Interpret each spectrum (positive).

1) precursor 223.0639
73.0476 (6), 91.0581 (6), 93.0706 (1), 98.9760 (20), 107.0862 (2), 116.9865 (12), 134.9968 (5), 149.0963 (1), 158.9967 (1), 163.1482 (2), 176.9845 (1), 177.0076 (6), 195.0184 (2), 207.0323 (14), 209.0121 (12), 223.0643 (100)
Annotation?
No annotation. Elutes at 752 s.

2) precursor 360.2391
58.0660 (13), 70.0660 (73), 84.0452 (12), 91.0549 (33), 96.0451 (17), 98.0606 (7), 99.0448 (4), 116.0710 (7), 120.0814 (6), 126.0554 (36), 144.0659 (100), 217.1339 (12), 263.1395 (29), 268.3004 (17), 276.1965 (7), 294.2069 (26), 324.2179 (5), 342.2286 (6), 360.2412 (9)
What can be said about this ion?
The ion is C18H34NO6+. Confidence 0.99. Elutes at 785 s.
Peak assignments: 360.2412 precursor | 342.2286 C18H32NO5+ | 324.2179 C18H30NO4+ | 294.2069 C17H28NO3+ | 276.1965 C17H26NO2+ | 144.0659 C6H10NO3+ | 126.0554 C6H8NO2+ | 120.0814 C8H10N+ | 116.0710 C5H10NO2+ | 99.0448 C5H7O2+ | 98.0606 C5H8NO+ | 96.0451 C5H6NO+ | 91.0549 C7H7+ | 84.0452 C4H6NO+ | 70.0660 C4H8N+ | 58.0660 C3H8N+
Candidates for C18H35NO7 [M+H-H2O]+, with the chance of each: 13% CCCCCCCCCC(O)CC(=O)NC1C(O)OC(CO)C(O)C1O (in silico) | 4% CCCCCCCCCC(O)CC(=O)NC(C=O)C(O)C(O)C(O)CO | 83% something else

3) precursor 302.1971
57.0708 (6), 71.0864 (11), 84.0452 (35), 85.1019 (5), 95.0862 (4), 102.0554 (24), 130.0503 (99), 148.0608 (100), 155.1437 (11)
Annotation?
Putatively Glu-C10:0 (C15H27NO5, [M+H]+): CCCCCCCCCC(=O)NC(CCC(=O)O)C(=O)O. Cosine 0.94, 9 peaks. Elutes at 803 s.
Peak assignments: 155.1437 C10H19O+ | 148.0608 C5H10NO4+ | 130.0503 C5H8NO3+ | 102.0554 C4H8NO2+ | 95.0862 C7H11+ | 85.1019 C6H13+ | 84.0452 C4H6NO+ | 71.0864 C5H11+ | 57.0708 C4H9+

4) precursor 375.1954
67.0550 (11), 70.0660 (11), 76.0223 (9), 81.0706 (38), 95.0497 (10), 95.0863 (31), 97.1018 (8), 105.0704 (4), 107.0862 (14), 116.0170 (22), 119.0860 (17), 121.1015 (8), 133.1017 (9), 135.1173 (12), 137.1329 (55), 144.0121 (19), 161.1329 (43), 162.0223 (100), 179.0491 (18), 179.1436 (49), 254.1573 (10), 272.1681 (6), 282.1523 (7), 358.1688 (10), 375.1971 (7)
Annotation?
Ion formula probably C17H31N2O5S+. Confidence 0.62. Elutes at 769 s.
Peak assignments: 375.1971 precursor | 358.1688 C17H28NO5S+ | 272.1681 C14H26NO2S+ | 254.1573 C14H24NOS+ | 179.1436 C12H19O+ | 162.0223 C5H8NO3S+ | 161.1329 C12H17+ | 144.0121 C5H6NO2S+ | 137.1329 C10H17+ | 135.1173 C10H15+ | 133.1017 C10H13+ | 121.1015 C9H13+ | 119.0860 C9H11+ | 116.0170 C4H6NOS+ | 107.0862 C8H11+ | 105.0704 C8H9+ | 97.1018 C7H13+ | 95.0863 C7H11+ | 95.0497 C6H7O+ | 81.0706 C6H9+ | 76.0223 C2H6NS+ | 70.0660 C4H8N+ | 67.0550 C5H7+

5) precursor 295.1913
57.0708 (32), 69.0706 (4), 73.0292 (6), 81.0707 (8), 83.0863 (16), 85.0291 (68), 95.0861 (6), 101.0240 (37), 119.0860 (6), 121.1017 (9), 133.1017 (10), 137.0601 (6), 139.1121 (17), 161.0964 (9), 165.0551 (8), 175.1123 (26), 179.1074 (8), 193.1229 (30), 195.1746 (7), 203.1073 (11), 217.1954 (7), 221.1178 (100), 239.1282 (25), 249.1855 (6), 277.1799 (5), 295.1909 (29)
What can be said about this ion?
Likely formula C17H26O4 ([M+H]+, ion C17H27O4+). Confidence 0.88. Elutes at 788 s.
Peak assignments: 295.1909 precursor | 249.1855 C16H25O2+ | 239.1282 C13H19O4+ | 221.1178 C13H17O3+ | 217.1954 C16H25+ | 195.1746 C13H23O+ | 193.1229 C12H17O2+ | 179.1074 C11H15O2+ | 175.1123 C12H15O+ | 165.0551 C9H9O3+ | 161.0964 C11H13O+ | 139.1121 C9H15O+ | 137.0601 C8H9O2+ | 133.1017 C10H13+ | 121.1017 C9H13+ | 119.0860 C9H11+ | 101.0240 C4H5O3+ | 95.0861 C7H11+ | 85.0291 C4H5O2+ | 83.0863 C6H11+ | 81.0707 C6H9+ | 73.0292 C3H5O2+ | 69.0706 C5H9+ | 57.0708 C4H9+

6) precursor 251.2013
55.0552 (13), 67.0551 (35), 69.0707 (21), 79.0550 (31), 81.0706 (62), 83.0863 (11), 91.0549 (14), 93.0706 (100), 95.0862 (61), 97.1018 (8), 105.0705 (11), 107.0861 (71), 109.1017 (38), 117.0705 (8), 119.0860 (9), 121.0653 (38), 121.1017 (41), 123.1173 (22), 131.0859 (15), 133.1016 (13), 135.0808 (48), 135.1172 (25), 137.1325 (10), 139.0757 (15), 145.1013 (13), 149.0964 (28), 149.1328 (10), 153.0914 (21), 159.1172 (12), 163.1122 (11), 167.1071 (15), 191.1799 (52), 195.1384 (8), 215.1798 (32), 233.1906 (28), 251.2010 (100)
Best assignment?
The ion is C16H27O2+. Likely class: Fatty Acyls. Confidence 1.00. Elutes at 803 s.
Peak assignments: 251.2010 precursor | 233.1906 C16H25O+ | 215.1798 C16H23+ | 195.1384 C12H19O2+ | 191.1799 C14H23+ | 167.1071 C10H15O2+ | 163.1122 C11H15O+ | 153.0914 C9H13O2+ | 149.1328 C11H17+ | 149.0964 C10H13O+ | 139.0757 C8H11O2+ | 137.1325 C10H17+ | 135.1172 C10H15+ | 135.0808 C9H11O+ | 133.1016 C10H13+ | 131.0859 C10H11+ | 123.1173 C9H15+ | 121.1017 C9H13+ | 121.0653 C8H9O+ | 119.0860 C9H11+ | 117.0705 C9H9+ | 109.1017 C8H13+ | 107.0861 C8H11+ | 105.0705 C8H9+ | 97.1018 C7H13+ | 95.0862 C7H11+ | 93.0706 C7H9+ | 91.0549 C7H7+ | 83.0863 C6H11+ | 81.0706 C6H9+ | 79.0550 C6H7+ | 69.0707 C5H9+ | 67.0551 C5H7+ | 55.0552 C4H7+

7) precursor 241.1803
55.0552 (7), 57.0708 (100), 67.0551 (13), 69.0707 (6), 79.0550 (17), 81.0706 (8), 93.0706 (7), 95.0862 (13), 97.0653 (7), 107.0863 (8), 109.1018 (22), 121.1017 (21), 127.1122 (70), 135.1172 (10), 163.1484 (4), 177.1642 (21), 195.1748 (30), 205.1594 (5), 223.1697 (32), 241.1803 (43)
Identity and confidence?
The ion is C14H25O3+. Confidence 0.99. Elutes at 791 s.
Peak assignments: 241.1803 precursor | 223.1697 C14H23O2+ | 205.1594 C14H21O+ | 195.1748 C13H23O+ | 177.1642 C13H21+ | 163.1484 C12H19+ | 135.1172 C10H15+ | 127.1122 C8H15O+ | 121.1017 C9H13+ | 109.1018 C8H13+ | 107.0863 C8H11+ | 97.0653 C6H9O+ | 95.0862 C7H11+ | 93.0706 C7H9+ | 81.0706 C6H9+ | 79.0550 C6H7+ | 69.0707 C5H9+ | 67.0551 C5H7+ | 57.0708 C4H9+ | 55.0552 C4H7+

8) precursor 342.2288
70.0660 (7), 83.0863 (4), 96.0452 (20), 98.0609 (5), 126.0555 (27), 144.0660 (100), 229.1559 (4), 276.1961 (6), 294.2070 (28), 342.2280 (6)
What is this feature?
The ion is C18H32NO5+. Confidence 0.97. Elutes at 787 s.
Peak assignments: 342.2280 precursor | 294.2070 C17H28NO3+ | 276.1961 C17H26NO2+ | 144.0660 C6H10NO3+ | 126.0555 C6H8NO2+ | 98.0609 C5H8NO+ | 96.0452 C5H6NO+ | 83.0863 C6H11+ | 70.0660 C4H8N+

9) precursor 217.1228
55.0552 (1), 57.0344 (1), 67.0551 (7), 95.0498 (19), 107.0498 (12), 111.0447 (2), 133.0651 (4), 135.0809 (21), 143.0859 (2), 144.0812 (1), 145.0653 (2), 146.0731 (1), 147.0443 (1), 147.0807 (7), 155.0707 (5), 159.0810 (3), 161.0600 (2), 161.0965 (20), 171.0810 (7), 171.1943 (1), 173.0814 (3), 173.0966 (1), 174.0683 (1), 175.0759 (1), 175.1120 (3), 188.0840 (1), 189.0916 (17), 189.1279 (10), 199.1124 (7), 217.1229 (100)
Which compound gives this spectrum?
The ion is C14H17O2+. Confidence 0.99. Elutes at 775 s.
Peak assignments: 217.1229 precursor | 199.1124 C14H15O+ | 189.1279 C13H17O+ | 189.0916 C12H13O2+ | 175.1120 C12H15O+ | 175.0759 C11H11O2+ | 173.0966 C12H13O+ | 171.0810 C12H11O+ | 161.0965 C11H13O+ | 161.0600 C10H9O2+ | 159.0810 C11H11O+ | 147.0807 C10H11O+ | 147.0443 C9H7O2+ | 145.0653 C10H9O+ | 143.0859 C11H11+ | 135.0809 C9H11O+ | 133.0651 C9H9O+ | 111.0447 C6H7O2+ | 107.0498 C7H7O+ | 95.0498 C6H7O+ | 67.0551 C5H7+ | 57.0344 C3H5O+ | 55.0552 C4H7+

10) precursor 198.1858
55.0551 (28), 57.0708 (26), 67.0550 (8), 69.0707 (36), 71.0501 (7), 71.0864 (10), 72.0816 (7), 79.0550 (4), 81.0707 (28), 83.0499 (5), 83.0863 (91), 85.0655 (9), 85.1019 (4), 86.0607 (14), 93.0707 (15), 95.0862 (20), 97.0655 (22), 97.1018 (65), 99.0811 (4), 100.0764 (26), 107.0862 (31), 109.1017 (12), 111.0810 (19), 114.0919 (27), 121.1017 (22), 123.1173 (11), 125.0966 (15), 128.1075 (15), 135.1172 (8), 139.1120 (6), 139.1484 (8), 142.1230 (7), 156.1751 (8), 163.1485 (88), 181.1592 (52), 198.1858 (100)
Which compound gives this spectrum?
The ion is C12H24NO+. Confidence 1.00. Elutes at 792 s.
Peak assignments: 198.1858 precursor | 181.1592 C12H21O+ | 163.1485 C12H19+ | 156.1751 C10H22N+ | 142.1230 C8H16NO+ | 139.1484 C10H19+ | 139.1120 C9H15O+ | 135.1172 C10H15+ | 128.1075 C7H14NO+ | 125.0966 C8H13O+ | 123.1173 C9H15+ | 121.1017 C9H13+ | 114.0919 C6H12NO+ | 111.0810 C7H11O+ | 109.1017 C8H13+ | 107.0862 C8H11+ | 100.0764 C5H10NO+ | 99.0811 C6H11O+ | 97.1018 C7H13+ | 97.0655 C6H9O+ | 95.0862 C7H11+ | 93.0707 C7H9+ | 86.0607 C4H8NO+ | 85.1019 C6H13+ | 85.0655 C5H9O+ | 83.0863 C6H11+ | 83.0499 C5H7O+ | 81.0707 C6H9+ | 79.0550 C6H7+ | 72.0816 C4H10N+ | 71.0864 C5H11+ | 71.0501 C4H7O+ | 69.0707 C5H9+ | 67.0550 C5H7+ | 57.0708 C4H9+ | 55.0551 C4H7+

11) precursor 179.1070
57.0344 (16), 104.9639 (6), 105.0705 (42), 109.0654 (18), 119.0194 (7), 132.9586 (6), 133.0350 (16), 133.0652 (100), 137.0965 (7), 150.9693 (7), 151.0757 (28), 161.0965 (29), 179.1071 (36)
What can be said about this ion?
Likely formula C11H14O2 ([M+H]+, ion C11H15O2+). Confidence 0.96. Elutes at 747 s.
Peak assignments: 179.1071 precursor | 161.0965 C11H13O+ | 151.0757 C9H11O2+ | 137.0965 C9H13O+ | 133.0652 C9H9O+ | 109.0654 C7H9O+ | 105.0705 C8H9+ | 57.0344 C3H5O+

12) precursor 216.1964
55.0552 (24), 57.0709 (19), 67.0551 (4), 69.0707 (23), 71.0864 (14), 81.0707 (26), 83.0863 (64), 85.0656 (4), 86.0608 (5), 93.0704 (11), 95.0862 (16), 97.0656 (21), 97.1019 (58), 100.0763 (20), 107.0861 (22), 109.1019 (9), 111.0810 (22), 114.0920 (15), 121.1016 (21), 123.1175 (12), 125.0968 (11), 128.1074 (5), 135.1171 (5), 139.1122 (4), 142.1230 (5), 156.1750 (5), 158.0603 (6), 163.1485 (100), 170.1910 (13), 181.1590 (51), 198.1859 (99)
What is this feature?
The ion is C12H26NO2+. Confidence 1.00. Elutes at 792 s.
Peak assignments: 198.1859 C12H24NO+ | 181.1590 C12H21O+ | 170.1910 C11H24N+ | 163.1485 C12H19+ | 156.1750 C10H22N+ | 142.1230 C8H16NO+ | 139.1122 C9H15O+ | 135.1171 C10H15+ | 128.1074 C7H14NO+ | 123.1175 C9H15+ | 121.1016 C9H13+ | 114.0920 C6H12NO+ | 111.0810 C7H11O+ | 109.1019 C8H13+ | 107.0861 C8H11+ | 100.0763 C5H10NO+ | 97.1019 C7H13+ | 97.0656 C6H9O+ | 95.0862 C7H11+ | 93.0704 C7H9+ | 86.0608 C4H8NO+ | 85.0656 C5H9O+ | 83.0863 C6H11+ | 81.0707 C6H9+ | 71.0864 C5H11+ | 69.0707 C5H9+ | 67.0551 C5H7+ | 57.0709 C4H9+ | 55.0552 C4H7+

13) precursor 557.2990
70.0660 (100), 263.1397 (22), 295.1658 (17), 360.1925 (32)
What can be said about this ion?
Likely formula C29H40N4O7 ([M+H]+, ion C29H41N4O7+). Confidence 0.97. Elutes at 785 s.
Peak assignments: 360.1925 C19H26N3O4+ | 295.1658 C15H23N2O4+ | 263.1397 C14H19N2O3+ | 70.0660 C4H8N+

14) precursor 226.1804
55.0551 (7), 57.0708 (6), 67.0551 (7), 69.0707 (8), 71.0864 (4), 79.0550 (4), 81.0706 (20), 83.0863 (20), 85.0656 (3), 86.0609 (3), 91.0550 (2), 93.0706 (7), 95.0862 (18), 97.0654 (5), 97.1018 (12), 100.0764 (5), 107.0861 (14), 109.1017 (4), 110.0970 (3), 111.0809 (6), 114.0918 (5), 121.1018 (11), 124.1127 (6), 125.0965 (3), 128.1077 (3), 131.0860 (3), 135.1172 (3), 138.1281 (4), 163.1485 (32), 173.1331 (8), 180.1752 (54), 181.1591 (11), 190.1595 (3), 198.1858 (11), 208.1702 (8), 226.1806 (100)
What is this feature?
The ion is C13H24NO2+. Confidence 1.00. Elutes at 742 s.
Peak assignments: 226.1806 precursor | 208.1702 C13H22NO+ | 198.1858 C12H24NO+ | 190.1595 C13H20N+ | 181.1591 C12H21O+ | 180.1752 C12H22N+ | 173.1331 C13H17+ | 163.1485 C12H19+ | 138.1281 C9H16N+ | 135.1172 C10H15+ | 131.0860 C10H11+ | 128.1077 C7H14NO+ | 125.0965 C8H13O+ | 124.1127 C8H14N+ | 121.1018 C9H13+ | 114.0918 C6H12NO+ | 111.0809 C7H11O+ | 110.0970 C7H12N+ | 109.1017 C8H13+ | 107.0861 C8H11+ | 100.0764 C5H10NO+ | 97.1018 C7H13+ | 97.0654 C6H9O+ | 95.0862 C7H11+ | 93.0706 C7H9+ | 91.0550 C7H7+ | 86.0609 C4H8NO+ | 85.0656 C5H9O+ | 83.0863 C6H11+ | 81.0706 C6H9+ | 79.0550 C6H7+ | 71.0864 C5H11+ | 69.0707 C5H9+ | 67.0551 C5H7+ | 57.0708 C4H9+ | 55.0551 C4H7+

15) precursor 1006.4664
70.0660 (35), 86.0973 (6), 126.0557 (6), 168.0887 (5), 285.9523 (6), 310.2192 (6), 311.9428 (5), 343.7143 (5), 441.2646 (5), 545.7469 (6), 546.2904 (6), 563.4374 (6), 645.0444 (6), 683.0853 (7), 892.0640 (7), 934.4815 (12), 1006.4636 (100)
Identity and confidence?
The ion is C50H65N9NaO12+. This ion alone may not settle the call. Confidence 0.91. Elutes at 729 s.
Peak assignments: 1006.4636 precursor | 934.4815 C48H65N9NaO9+ | 168.0887 C6H10N5O+ | 126.0557 C6H8NO2+ | 86.0973 C5H12N+ | 70.0660 C4H8N+

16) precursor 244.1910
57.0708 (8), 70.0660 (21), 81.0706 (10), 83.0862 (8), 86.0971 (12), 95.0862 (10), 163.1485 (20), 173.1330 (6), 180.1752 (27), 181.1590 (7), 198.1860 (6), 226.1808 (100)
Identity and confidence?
Likely formula C13H25NO3 ([M+H]+, ion C13H26NO3+). Confidence 0.96. Elutes at 742 s.
Peak assignments: 226.1808 C13H24NO2+ | 198.1860 C12H24NO+ | 181.1590 C12H21O+ | 180.1752 C12H22N+ | 173.1330 C13H17+ | 163.1485 C12H19+ | 95.0862 C7H11+ | 86.0971 C5H12N+ | 83.0862 C6H11+ | 81.0706 C6H9+ | 70.0660 C4H8N+ | 57.0708 C4H9+
Candidates for C13H25NO3 [M+H]+, with the chance of each: 21% 13-amino-13-oxotridecanoic acid, NC(=O)CCCCCCCCCCCC(=O)O (in silico) | 79% something else

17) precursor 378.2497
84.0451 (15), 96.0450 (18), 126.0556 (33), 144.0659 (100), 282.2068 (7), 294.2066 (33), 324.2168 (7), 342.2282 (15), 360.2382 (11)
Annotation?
Likely formula C18H35NO7 ([M+H]+, ion C18H36NO7+). Confidence 0.99. Elutes at 787 s.
Peak assignments: 342.2282 C18H32NO5+ | 294.2066 C17H28NO3+ | 282.2068 C16H28NO3+ | 144.0659 C6H10NO3+ | 126.0556 C6H8NO2+ | 96.0450 C5H6NO+ | 84.0451 C4H6NO+
Candidates for C18H35NO7 [M+H]+, with the chance of each: 15% CCCCCCCCCC(O)CC(=O)NC1C(O)OC(CO)C(O)C1O (in silico) | 9% CCCCCCCCCC(O)CC(=O)NC(C=O)C(O)C(O)C(O)CO | 3% CCCCCCCCCCC(O)C(=O)NC1C(O)OC(CO)C(O)C1O (in silico) | 73% something else

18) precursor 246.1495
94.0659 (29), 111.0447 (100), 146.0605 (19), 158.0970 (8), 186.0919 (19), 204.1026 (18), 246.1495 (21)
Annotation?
The ion is C15H20NO2+. Confidence 1.00. Elutes at 783 s.
Peak assignments: 246.1495 precursor | 204.1026 C12H14NO2+ | 186.0919 C12H12NO+ | 158.0970 C11H12N+ | 146.0605 C9H8NO+ | 111.0447 C6H7O2+ | 94.0659 C6H8N+

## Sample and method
Organism or sample type: Pseudomonas fluorescens
Instrument: Q Exactive
Preparation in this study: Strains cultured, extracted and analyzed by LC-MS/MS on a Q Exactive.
Strain: Pf3
Title: Tiny Earth JGI strains Batch 1
